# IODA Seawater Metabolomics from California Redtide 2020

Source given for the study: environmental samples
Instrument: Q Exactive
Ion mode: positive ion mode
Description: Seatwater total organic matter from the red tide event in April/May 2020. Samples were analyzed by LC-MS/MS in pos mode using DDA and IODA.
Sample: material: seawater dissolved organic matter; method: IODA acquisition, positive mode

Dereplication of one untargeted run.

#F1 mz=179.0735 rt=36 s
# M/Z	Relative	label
179.074	0.10	precursor
117.055	1.00	C5H9O3+ (C2H6S lost)
99.044	0.15	C5H7O2+ (C2H8OS lost)
89.024	0.04	C3H5O3+ (C4H10S lost)
87.045	0.03	C4H7O2+ (C3H8OS lost)
75.045	0.05	C3H7O2+
Result: [M+H]+ of C7H14O3S; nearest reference C[S+](C)CCC(O)CC(=O)[O-], or a close isomer.

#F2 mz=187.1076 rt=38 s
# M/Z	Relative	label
187.107	0.23	precursor
175.119	0.04
172.084	0.05
147.113	0.36
130.086	0.40	C6H12NO2+ (C2H3NO lost)
129.102	0.31	C6H13N2O+ (C2H2O2 lost)
116.071	0.35	C5H10NO2+ (C3H5NO lost)
87.100	0.03
86.097	1.00	C5H12N+
84.081	0.49	C5H10N+
Result: The ion is C8H15N2O3+.

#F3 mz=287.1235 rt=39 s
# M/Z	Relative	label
287.124	1.00	precursor
272.100	0.09	C11H16N2O6+•
228.110	0.19	C10H16N2O4+•
213.087	0.04	C9H13N2O4+ (C3H6O2 lost)
209.092	0.10	C10H13N2O3+ (C2H6O3 lost)
188.111	0.03
187.108	0.03	C8H15N2O3+
163.087	0.04	C9H11N2O+
150.079	0.08	C8H10N2O+•
147.113	0.03	C6H15N2O2+
143.118	0.04	C7H15N2O+
130.086	0.04	C6H12NO2+
129.102	0.14	C6H13N2O+
117.075	0.03
116.071	0.08	C5H10NO2+
86.097	0.31	C5H12N+
84.081	0.12	C5H10N+
84.045	0.06	C4H6NO+
Result: Best ion formula, uncertain: C12H19N2O6+.

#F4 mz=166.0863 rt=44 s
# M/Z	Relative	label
166.086	1.00	precursor
148.075	0.01
131.049	0.01
120.081	0.18	C8H10N+ (CH2O2 lost)
107.073	0.10	C7H9N+•
103.054	0.01	C8H7+ (CH5NO2 lost)
Result: The ion is C9H12NO2+.
Chance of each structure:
  Cinnamic acid, O=C(O)C=Cc1ccccc1 as [M+NH4]+ (0.30)
  2,3,5,6-tetrahydro-1H-indole-2-carboxylic acid, O=C(O)C1CC2=CCCC=C2N1 as [M+H]+ (0.06)
  not listed (0.64)

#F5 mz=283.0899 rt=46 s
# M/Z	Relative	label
283.091	1.00	precursor
265.080	0.75	C10H14N2NaO5+ (H2O lost)
247.069	0.80
235.069	0.44	C9H12N2NaO4+ (CH4O2 lost)
224.876	0.09
222.880	0.06
221.090	0.07	C9H14N2NaO3+ (CH2O3 lost)
208.058	0.08	C8H11NNaO4+ (C2H5NO2 lost)
204.063	0.15	C9H11NNaO3+ (CH5NO3 lost)
203.079	0.26	C9H12N2NaO2+ (CH4O4 lost)
191.079	0.46	C8H12N2NaO2+ (C2H4O4 lost)
190.048	0.14	C8H9NNaO3+ (C2H7NO3 lost)
182.081	0.06	C9H12NO3+
166.916	0.06
164.920	0.78
160.037	0.11	C7H7NNaO2+
136.076	0.17	C8H10NO+
86.097	0.07	C5H12N+
Result: C10H16N2NaO6+; most likely C10H16N2O6 as [M+Na]+. No structure assigned. Likely class: Carboxylic acids and derivatives. This ion alone may not settle the call.
